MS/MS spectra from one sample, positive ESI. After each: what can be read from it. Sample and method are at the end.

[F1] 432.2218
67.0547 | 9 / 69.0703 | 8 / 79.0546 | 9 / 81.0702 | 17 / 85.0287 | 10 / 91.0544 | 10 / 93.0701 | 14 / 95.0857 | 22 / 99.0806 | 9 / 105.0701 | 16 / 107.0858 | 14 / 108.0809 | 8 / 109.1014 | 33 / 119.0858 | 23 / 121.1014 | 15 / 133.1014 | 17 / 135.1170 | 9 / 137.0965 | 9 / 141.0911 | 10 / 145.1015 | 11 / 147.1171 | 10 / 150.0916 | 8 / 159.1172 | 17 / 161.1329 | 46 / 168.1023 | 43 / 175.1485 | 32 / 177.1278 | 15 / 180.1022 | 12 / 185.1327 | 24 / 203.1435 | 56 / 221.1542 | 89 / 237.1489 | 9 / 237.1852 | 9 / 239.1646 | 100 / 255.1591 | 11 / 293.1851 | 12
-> Ion formula C20H34NO9+; adduct and structure open. Eluted at 3.4 min.
Peak assignments: m/z 255.1591 C14H23O4+ (loss of C6H11NO5) | m/z 239.1646 C14H23O3+ (loss of C6H11NO6) | m/z 237.1852 C15H25O2+ (loss of C5H9NO7) | m/z 237.1489 C14H21O3+ (loss of C6H13NO6) | m/z 221.1542 C14H21O2+ | m/z 203.1435 C14H19O+ | m/z 185.1327 C14H17+ | m/z 180.1022 C10H14NO2+ | m/z 177.1278 C12H17O+ | m/z 175.1485 C13H19+ | m/z 168.1023 C9H14NO2+ | m/z 161.1329 C12H17+ | m/z 159.1172 C12H15+ | m/z 150.0916 C9H12NO+ | m/z 147.1171 C11H15+ | m/z 145.1015 C11H13+ | m/z 141.0911 C8H13O2+ | m/z 137.0965 C9H13O+ | m/z 135.1170 C10H15+ | m/z 133.1014 C10H13+ | m/z 121.1014 C9H13+ | m/z 119.0858 C9H11+ | m/z 109.1014 C8H13+ | m/z 107.0858 C8H11+ | m/z 105.0701 C8H9+ | m/z 99.0806 C6H11O+ | m/z 95.0857 C7H11+ | m/z 93.0701 C7H9+ | m/z 91.0544 C7H7+ | m/z 85.0287 C4H5O2+ | m/z 81.0702 C6H9+ | m/z 79.0546 C6H7+ | m/z 69.0703 C5H9+ | m/z 67.0547 C5H7+

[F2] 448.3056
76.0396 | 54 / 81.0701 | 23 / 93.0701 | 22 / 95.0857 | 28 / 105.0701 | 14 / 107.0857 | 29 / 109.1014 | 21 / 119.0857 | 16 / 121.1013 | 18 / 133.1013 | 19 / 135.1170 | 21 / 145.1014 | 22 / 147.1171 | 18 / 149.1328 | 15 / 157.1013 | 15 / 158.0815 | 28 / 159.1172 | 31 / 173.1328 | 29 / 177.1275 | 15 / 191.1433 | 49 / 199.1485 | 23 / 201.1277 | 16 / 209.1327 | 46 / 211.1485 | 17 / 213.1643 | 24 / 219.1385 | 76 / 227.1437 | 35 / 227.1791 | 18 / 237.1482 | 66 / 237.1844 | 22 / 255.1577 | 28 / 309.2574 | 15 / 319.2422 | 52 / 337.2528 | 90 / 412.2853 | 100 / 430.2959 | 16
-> Ion formula C26H42NO5+; adduct and structure open. Eluted at 3.5 min.
Peak assignments: m/z 430.2959 C26H40NO4+ (loss of H2O) | m/z 412.2853 C26H38NO3+ (loss of 2 H2O) | m/z 337.2528 C24H33O+ (loss of C2H9NO4) | m/z 319.2422 C24H31+ (loss of C2H11NO5) | m/z 309.2574 C23H33+ (loss of C3H9NO5) | m/z 237.1844 C15H25O2+ | m/z 237.1482 C14H21O3+ | m/z 227.1791 C17H23+ | m/z 227.1437 C16H19O+ | m/z 219.1385 C14H19O2+ | m/z 213.1643 C16H21+ | m/z 211.1485 C16H19+ | m/z 209.1327 C16H17+ | m/z 201.1277 C14H17O+ | m/z 199.1485 C15H19+ | m/z 191.1433 C13H19O+ | m/z 177.1275 C12H17O+ | m/z 173.1328 C13H17+ | m/z 159.1172 C12H15+ | m/z 158.0815 C7H12NO3+ | m/z 157.1013 C12H13+ | m/z 149.1328 C11H17+ | m/z 147.1171 C11H15+ | m/z 145.1014 C11H13+ | m/z 135.1170 C10H15+ | m/z 133.1013 C10H13+ | m/z 121.1013 C9H13+ | m/z 119.0857 C9H11+ | m/z 109.1014 C8H13+ | m/z 107.0857 C8H11+ | m/z 105.0701 C8H9+ | m/z 95.0857 C7H11+ | m/z 93.0701 C7H9+ | m/z 81.0701 C6H9+ | m/z 76.0396 C2H6NO2+

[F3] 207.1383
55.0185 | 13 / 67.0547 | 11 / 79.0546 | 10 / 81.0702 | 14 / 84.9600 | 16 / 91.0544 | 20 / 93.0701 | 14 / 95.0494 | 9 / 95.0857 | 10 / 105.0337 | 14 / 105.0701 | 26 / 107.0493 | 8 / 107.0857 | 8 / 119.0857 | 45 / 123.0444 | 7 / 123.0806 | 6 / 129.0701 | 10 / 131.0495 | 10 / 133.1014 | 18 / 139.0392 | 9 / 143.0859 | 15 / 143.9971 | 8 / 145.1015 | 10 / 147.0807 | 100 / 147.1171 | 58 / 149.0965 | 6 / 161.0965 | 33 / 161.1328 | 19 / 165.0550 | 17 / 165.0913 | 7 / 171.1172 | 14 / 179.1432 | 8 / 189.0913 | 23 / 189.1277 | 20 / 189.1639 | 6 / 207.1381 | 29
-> Ion formula C13H19O2+; adduct and structure open. Eluted at 3.4 min.
Peak assignments: m/z 207.1381 C13H19O2+ precursor | m/z 189.1277 C13H17O+ (loss of H2O) | m/z 179.1432 C12H19O+ (loss of CO) | m/z 171.1172 C13H15+ (loss of 2 H2O) | m/z 165.0913 C10H13O2+ (loss of C3H6) | m/z 161.1328 C12H17+ (loss of CH2O2) | m/z 161.0965 C11H13O+ (loss of C2H6O) | m/z 149.0965 C10H13O+ (loss of C3H6O) | m/z 147.1171 C11H15+ (loss of C2H4O2) | m/z 147.0807 C10H11O+ (loss of C3H8O) | m/z 145.1015 C11H13+ (loss of C2H6O2) | m/z 143.0859 C11H11+ (loss of C2H8O2) | m/z 133.1014 C10H13+ (loss of C3H6O2) | m/z 129.0701 C10H9+ (loss of C3H10O2) | m/z 123.0806 C8H11O+ (loss of C5H8O) | m/z 123.0444 C7H7O2+ (loss of C6H12) | m/z 119.0857 C9H11+ (loss of C4H8O2) | m/z 107.0857 C8H11+ (loss of C5H8O2) | m/z 107.0493 C7H7O+ (loss of C6H12O) | m/z 105.0701 C8H9+ (loss of C5H10O2) | m/z 105.0337 C7H5O+ (loss of C6H14O) | m/z 95.0857 C7H11+ (loss of C6H8O2) | m/z 95.0494 C6H7O+ (loss of C7H12O) | m/z 93.0701 C7H9+ (loss of C6H10O2) | m/z 91.0544 C7H7+ (loss of C6H12O2) | m/z 81.0702 C6H9+ (loss of C7H10O2) | m/z 79.0546 C6H7+ (loss of C7H12O2) | m/z 67.0547 C5H7+ (loss of C8H12O2) | m/z 55.0185 C3H3O+ (loss of C10H16O)

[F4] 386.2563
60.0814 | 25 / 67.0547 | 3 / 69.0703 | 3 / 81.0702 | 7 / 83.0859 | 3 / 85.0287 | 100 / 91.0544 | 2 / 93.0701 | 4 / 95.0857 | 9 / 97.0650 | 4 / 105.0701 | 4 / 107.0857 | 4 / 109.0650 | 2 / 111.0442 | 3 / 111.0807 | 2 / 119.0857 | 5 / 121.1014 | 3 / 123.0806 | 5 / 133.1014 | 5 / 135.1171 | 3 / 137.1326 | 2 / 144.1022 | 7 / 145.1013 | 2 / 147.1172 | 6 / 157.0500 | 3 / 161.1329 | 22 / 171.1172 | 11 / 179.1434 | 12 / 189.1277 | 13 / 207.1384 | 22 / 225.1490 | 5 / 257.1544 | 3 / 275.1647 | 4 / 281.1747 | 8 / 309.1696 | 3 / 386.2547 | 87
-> Ion C20H36NO6+, likely [M+H]+ of C20H35NO6; structure open. Class: Fatty Acyls. Eluted at 3.4 min.
Peak assignments: m/z 386.2547 C20H36NO6+ precursor | m/z 281.1747 C16H25O4+ (loss of C4H11NO2) | m/z 275.1647 C17H23O3+ (loss of C3H13NO3) | m/z 225.1490 C13H21O3+ (loss of C7H15NO3) | m/z 207.1384 C13H19O2+ (loss of C7H17NO4) | m/z 189.1277 C13H17O+ (loss of C7H19NO5) | m/z 179.1434 C12H19O+ | m/z 171.1172 C13H15+ | m/z 161.1329 C12H17+ | m/z 147.1172 C11H15+ | m/z 144.1022 C7H14NO2+ | m/z 133.1014 C10H13+ | m/z 123.0806 C8H11O+ | m/z 119.0857 C9H11+ | m/z 107.0857 C8H11+ | m/z 97.0650 C6H9O+ | m/z 95.0857 C7H11+ | m/z 85.0287 C4H5O2+ | m/z 81.0702 C6H9+ | m/z 60.0814 C3H10N+

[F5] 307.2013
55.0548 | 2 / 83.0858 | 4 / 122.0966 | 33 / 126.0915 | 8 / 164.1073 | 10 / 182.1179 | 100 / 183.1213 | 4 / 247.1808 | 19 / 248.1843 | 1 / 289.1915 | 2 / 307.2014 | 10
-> Ion formula probably C17H27N2O3+. Eluted at 3.5 min.
Peak assignments: m/z 307.2014 C17H27N2O3+ precursor | m/z 247.1808 C15H23N2O+ (loss of C2H4O2) | m/z 182.1179 C10H16NO2+ (loss of C7H11NO) | m/z 164.1073 C10H14NO+ (loss of C7H13NO2) | m/z 126.0915 C7H12NO+ (loss of C10H15NO2) | m/z 122.0966 C8H12N+ (loss of C9H15NO3) | m/z 83.0858 C6H11+

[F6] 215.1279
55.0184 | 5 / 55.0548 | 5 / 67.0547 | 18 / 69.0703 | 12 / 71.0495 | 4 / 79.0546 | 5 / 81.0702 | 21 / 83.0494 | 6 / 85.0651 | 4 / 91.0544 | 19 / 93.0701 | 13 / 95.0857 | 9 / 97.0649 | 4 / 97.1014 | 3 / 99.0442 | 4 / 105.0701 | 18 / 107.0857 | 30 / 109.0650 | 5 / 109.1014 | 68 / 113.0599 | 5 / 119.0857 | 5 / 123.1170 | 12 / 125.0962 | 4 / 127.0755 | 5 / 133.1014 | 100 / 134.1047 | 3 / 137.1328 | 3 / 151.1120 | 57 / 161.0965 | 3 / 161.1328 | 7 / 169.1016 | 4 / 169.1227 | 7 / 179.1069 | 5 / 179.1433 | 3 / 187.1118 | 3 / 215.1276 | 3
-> Level 3: C11H18O4 | [M+H]+ | 2-Undecenedioic acid or isomer | O=C(O)C=CCCCCCCCC(=O)O. (Lipids and lipid-like molecules > Fatty Acyls). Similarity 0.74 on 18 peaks. Eluted at 3.4 min.
Peak assignments: m/z 215.1276 C11H19O4+ precursor | m/z 151.1120 C10H15O+ (loss of CH2O2 + H2O) | m/z 133.1014 C10H13+ (loss of CH6O4) | m/z 123.1170 C9H15+ (loss of C2H4O4) | m/z 113.0599 C6H9O2+ (loss of C5H10O2) | m/z 109.1014 C8H13+ (loss of C3H6O4) | m/z 109.0650 C7H9O+ (loss of C4H10O3) | m/z 107.0857 C8H11+ (loss of C3H8O4) | m/z 105.0701 C8H9+ (loss of C3H10O4) | m/z 93.0701 C7H9+ (loss of C4H10O4) | m/z 91.0544 C7H7+ (loss of C4H12O4) | m/z 85.0651 C5H9O+ (loss of C6H10O3) | m/z 83.0494 C5H7O+ (loss of C6H12O3) | m/z 81.0702 C6H9+ (loss of C5H10O4) | m/z 79.0546 C6H7+ (loss of C5H12O4)

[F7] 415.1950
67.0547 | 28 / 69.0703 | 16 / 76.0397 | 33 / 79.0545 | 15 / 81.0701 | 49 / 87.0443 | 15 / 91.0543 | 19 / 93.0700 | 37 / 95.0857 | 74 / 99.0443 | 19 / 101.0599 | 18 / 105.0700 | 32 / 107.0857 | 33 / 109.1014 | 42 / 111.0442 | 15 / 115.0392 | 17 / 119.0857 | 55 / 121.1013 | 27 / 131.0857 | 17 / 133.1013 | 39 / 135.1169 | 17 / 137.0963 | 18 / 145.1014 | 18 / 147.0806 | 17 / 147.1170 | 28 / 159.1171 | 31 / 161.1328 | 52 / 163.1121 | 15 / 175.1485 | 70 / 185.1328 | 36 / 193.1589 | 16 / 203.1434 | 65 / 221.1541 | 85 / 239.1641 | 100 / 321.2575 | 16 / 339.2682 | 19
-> Ion formula C20H31O9+; adduct and structure open. Eluted at 3.5 min.
Peak assignments: m/z 239.1641 C14H23O3+ (loss of C6H8O6) | m/z 221.1541 C14H21O2+ (loss of C6H10O7) | m/z 203.1434 C14H19O+ | m/z 193.1589 C13H21O+ | m/z 185.1328 C14H17+ | m/z 175.1485 C13H19+ | m/z 163.1121 C11H15O+ | m/z 161.1328 C12H17+ | m/z 159.1171 C12H15+ | m/z 147.1170 C11H15+ | m/z 147.0806 C10H11O+ | m/z 145.1014 C11H13+ | m/z 137.0963 C9H13O+ | m/z 135.1169 C10H15+ | m/z 133.1013 C10H13+ | m/z 131.0857 C10H11+ | m/z 121.1013 C9H13+ | m/z 119.0857 C9H11+ | m/z 115.0392 C5H7O3+ | m/z 111.0442 C6H7O2+ | m/z 109.1014 C8H13+ | m/z 107.0857 C8H11+ | m/z 105.0700 C8H9+ | m/z 101.0599 C5H9O2+ | m/z 99.0443 C5H7O2+ | m/z 95.0857 C7H11+ | m/z 93.0700 C7H9+ | m/z 91.0543 C7H7+ | m/z 87.0443 C4H7O2+ | m/z 81.0701 C6H9+ | m/z 79.0545 C6H7+ | m/z 69.0703 C5H9+ | m/z 67.0547 C5H7+

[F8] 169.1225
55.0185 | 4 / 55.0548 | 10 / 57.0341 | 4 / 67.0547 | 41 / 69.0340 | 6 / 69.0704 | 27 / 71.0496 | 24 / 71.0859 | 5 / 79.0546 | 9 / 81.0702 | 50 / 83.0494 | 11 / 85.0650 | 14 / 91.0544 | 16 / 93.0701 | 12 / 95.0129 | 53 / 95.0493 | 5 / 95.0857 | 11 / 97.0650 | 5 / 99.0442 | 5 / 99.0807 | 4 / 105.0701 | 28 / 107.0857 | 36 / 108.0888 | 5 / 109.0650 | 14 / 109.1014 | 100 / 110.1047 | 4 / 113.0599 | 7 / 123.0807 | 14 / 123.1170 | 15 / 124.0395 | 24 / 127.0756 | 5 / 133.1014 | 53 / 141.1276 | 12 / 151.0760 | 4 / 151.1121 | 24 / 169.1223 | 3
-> Ion formula C10H17O2+; adduct and structure open. Eluted at 3.5 min.
Peak assignments: m/z 169.1223 C10H17O2+ precursor | m/z 151.1121 C10H15O+ (loss of H2O) | m/z 141.1276 C9H17O+ (loss of CO) | m/z 133.1014 C10H13+ (loss of 2 H2O) | m/z 127.0756 C7H11O2+ (loss of C3H6) | m/z 123.1170 C9H15+ (loss of CH2O2) | m/z 123.0807 C8H11O+ (loss of C2H6O) | m/z 113.0599 C6H9O2+ (loss of C4H8) | m/z 109.1014 C8H13+ (loss of C2H4O2) | m/z 109.0650 C7H9O+ (loss of C3H8O) | m/z 107.0857 C8H11+ (loss of C2H6O2) | m/z 105.0701 C8H9+ (loss of C2H8O2) | m/z 99.0807 C6H11O+ (loss of C4H6O) | m/z 99.0442 C5H7O2+ (loss of C5H10) | m/z 97.0650 C6H9O+ (loss of C4H8O) | m/z 95.0857 C7H11+ (loss of C3H6O2) | m/z 95.0493 C6H7O+ (loss of C4H10O) | m/z 93.0701 C7H9+ (loss of C3H8O2) | m/z 91.0544 C7H7+ (loss of C3H10O2) | m/z 85.0650 C5H9O+ (loss of C5H8O) | m/z 83.0494 C5H7O+ (loss of C5H10O) | m/z 81.0702 C6H9+ (loss of C4H8O2) | m/z 79.0546 C6H7+ (loss of C4H10O2) | m/z 71.0859 C5H11+ (loss of C5H6O2) | m/z 71.0496 C4H7O+ (loss of C6H10O) | m/z 69.0704 C5H9+ (loss of C5H8O2) | m/z 69.0340 C4H5O+ (loss of C6H12O) | m/z 67.0547 C5H7+ (loss of C5H10O2) | m/z 57.0341 C3H5O+ (loss of C7H12O) | m/z 55.0548 C4H7+ (loss of C6H10O2) | m/z 55.0185 C3H3O+ (loss of C7H14O)

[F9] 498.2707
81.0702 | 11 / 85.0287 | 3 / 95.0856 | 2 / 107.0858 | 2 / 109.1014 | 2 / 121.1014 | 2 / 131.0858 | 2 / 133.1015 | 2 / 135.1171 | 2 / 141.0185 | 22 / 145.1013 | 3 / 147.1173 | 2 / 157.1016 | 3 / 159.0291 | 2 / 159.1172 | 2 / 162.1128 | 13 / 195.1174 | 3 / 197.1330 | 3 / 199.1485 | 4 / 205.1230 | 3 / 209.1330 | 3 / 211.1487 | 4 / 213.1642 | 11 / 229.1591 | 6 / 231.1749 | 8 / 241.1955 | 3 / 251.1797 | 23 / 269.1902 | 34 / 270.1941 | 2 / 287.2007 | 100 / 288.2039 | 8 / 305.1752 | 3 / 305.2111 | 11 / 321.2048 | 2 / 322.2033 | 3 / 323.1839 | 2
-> Ion C25H40NO9+, likely [M+NH4]+ of C25H36O9; structure open. Class: Steroids and steroid derivatives. Eluted at 3.4 min.
Ranked candidates for C25H36O9 [M+NH4]+: 11-Oxo-androsterone glucuronide, CC12CC(=O)C3C(CCC4CC(OC5OC(C(=O)O)C(O)C(O)C5O)CCC43C)C1CCC2=O 0.10 | something else 0.90
Peak assignments: m/z 305.2111 C19H29O3+ (loss of C6H11NO6) | m/z 287.2007 C19H27O2+ | m/z 269.1902 C19H25O+ | m/z 251.1797 C19H23+ | m/z 231.1749 C16H23O+ | m/z 229.1591 C16H21O+ | m/z 213.1642 C16H21+ | m/z 211.1487 C16H19+ | m/z 199.1485 C15H19+ | m/z 162.1128 C7H16NO3+ | m/z 141.0185 C6H5O4+ | m/z 81.0702 C6H9+

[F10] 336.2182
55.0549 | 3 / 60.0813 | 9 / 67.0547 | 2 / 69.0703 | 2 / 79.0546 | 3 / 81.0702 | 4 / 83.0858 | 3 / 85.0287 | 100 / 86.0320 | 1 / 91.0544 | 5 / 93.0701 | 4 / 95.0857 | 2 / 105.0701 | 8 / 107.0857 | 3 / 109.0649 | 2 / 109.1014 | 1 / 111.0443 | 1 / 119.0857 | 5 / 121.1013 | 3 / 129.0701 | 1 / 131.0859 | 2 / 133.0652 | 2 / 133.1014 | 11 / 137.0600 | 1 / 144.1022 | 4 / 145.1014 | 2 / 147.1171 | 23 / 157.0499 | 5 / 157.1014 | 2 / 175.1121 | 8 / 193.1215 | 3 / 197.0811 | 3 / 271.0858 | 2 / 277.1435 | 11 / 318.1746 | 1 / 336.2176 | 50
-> Ion formula C19H30NO4+; adduct and structure open. Class: Fatty Acyls. Eluted at 3.5 min.
Peak assignments: m/z 336.2176 C19H30NO4+ precursor | m/z 277.1435 C16H21O4+ (loss of C3H9N) | m/z 175.1121 C12H15O+ (loss of C7H15NO3) | m/z 157.0499 C7H9O4+ (loss of C12H21N) | m/z 147.1171 C11H15+ (loss of C8H15NO4) | m/z 133.1014 C10H13+ | m/z 119.0857 C9H11+ | m/z 105.0701 C8H9+ | m/z 91.0544 C7H7+ | m/z 85.0287 C4H5O2+ | m/z 81.0702 C6H9+ | m/z 60.0813 C3H10N+

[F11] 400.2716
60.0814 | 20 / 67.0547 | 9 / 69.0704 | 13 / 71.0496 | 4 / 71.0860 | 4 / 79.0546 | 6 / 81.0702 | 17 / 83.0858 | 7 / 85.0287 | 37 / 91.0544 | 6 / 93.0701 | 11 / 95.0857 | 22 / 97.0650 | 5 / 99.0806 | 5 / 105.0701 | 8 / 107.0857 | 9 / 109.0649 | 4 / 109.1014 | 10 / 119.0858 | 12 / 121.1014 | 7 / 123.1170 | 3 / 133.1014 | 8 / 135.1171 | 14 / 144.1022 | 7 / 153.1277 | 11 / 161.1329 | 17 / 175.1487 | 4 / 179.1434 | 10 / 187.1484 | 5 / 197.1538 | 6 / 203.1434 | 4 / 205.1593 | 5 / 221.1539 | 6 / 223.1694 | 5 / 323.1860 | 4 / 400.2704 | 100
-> CAR 14:2;O2, C21H37NO6, [M+H]+; acylcarnitine by its class-specific fragments. Eluted at 3.5 min.
Peak assignments: m/z 400.2704 C21H38NO6+ precursor | m/z 323.1860 C18H27O5+ (loss of C3H11NO) | m/z 223.1694 C14H23O2+ (loss of C7H15NO4) | m/z 221.1539 C14H21O2+ (loss of C7H17NO4) | m/z 205.1593 C14H21O+ (loss of C7H17NO5) | m/z 203.1434 C14H19O+ (loss of C7H19NO5) | m/z 197.1538 C12H21O2+ | m/z 187.1484 C14H19+ | m/z 179.1434 C12H19O+ | m/z 175.1487 C13H19+ | m/z 161.1329 C12H17+ | m/z 153.1277 C10H17O+ | m/z 144.1022 C7H14NO2+ | m/z 135.1171 C10H15+ | m/z 133.1014 C10H13+ | m/z 123.1170 C9H15+ | m/z 121.1014 C9H13+ | m/z 119.0858 C9H11+ | m/z 109.1014 C8H13+ | m/z 109.0649 C7H9O+ | m/z 107.0857 C8H11+ | m/z 105.0701 C8H9+ | m/z 99.0806 C6H11O+ | m/z 97.0650 C6H9O+ | m/z 95.0857 C7H11+ | m/z 93.0701 C7H9+ | m/z 91.0544 C7H7+ | m/z 85.0287 C4H5O2+ | m/z 83.0858 C6H11+ | m/z 81.0702 C6H9+ | m/z 79.0546 C6H7+ | m/z 71.0860 C5H11+ | m/z 71.0496 C4H7O+ | m/z 69.0704 C5H9+ | m/z 67.0547 C5H7+ | m/z 60.0814 C3H10N+

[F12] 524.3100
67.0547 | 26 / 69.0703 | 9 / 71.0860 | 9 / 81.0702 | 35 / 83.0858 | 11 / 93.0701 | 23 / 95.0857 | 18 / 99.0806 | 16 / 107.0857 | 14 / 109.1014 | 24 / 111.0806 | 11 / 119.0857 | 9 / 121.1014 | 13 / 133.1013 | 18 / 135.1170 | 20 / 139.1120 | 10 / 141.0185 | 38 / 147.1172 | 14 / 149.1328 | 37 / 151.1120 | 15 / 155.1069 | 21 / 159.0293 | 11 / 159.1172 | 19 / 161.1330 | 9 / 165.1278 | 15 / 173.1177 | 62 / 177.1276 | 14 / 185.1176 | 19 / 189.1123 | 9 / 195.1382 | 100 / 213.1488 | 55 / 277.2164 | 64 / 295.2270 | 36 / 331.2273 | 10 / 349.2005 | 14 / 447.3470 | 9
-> Ion C24H46NO11+, likely [M+NH4]+ of C24H42O11; structure open. Class: Fatty Acyls. Eluted at 3.5 min.
Peak assignments: m/z 331.2273 C21H31O3+ (loss of C3H15NO8) | m/z 295.2270 C18H31O3+ | m/z 277.2164 C18H29O2+ | m/z 213.1488 C12H21O3+ | m/z 195.1382 C12H19O2+ | m/z 189.1123 C9H17O4+ | m/z 185.1176 C10H17O3+ | m/z 177.1276 C12H17O+ | m/z 173.1177 C9H17O3+ | m/z 165.1278 C11H17O+ | m/z 161.1330 C12H17+ | m/z 159.1172 C12H15+ | m/z 159.0293 C6H7O5+ | m/z 155.1069 C9H15O2+ | m/z 151.1120 C10H15O+ | m/z 149.1328 C11H17+ | m/z 147.1172 C11H15+ | m/z 141.0185 C6H5O4+ | m/z 139.1120 C9H15O+ | m/z 135.1170 C10H15+ | m/z 133.1013 C10H13+ | m/z 121.1014 C9H13+ | m/z 119.0857 C9H11+ | m/z 111.0806 C7H11O+ | m/z 109.1014 C8H13+ | m/z 107.0857 C8H11+ | m/z 99.0806 C6H11O+ | m/z 95.0857 C7H11+ | m/z 93.0701 C7H9+ | m/z 83.0858 C6H11+ | m/z 81.0702 C6H9+ | m/z 71.0860 C5H11+ | m/z 69.0703 C5H9+ | m/z 67.0547 C5H7+

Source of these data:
Organism or sample type: Homo sapiens
MS platform: Q Exactive
Sample: material: urine; extract: methanol; clinical group: healthy; method: C18 positive ESI, Q Exactive
Dataset: Amerindians UrbanizationGradient
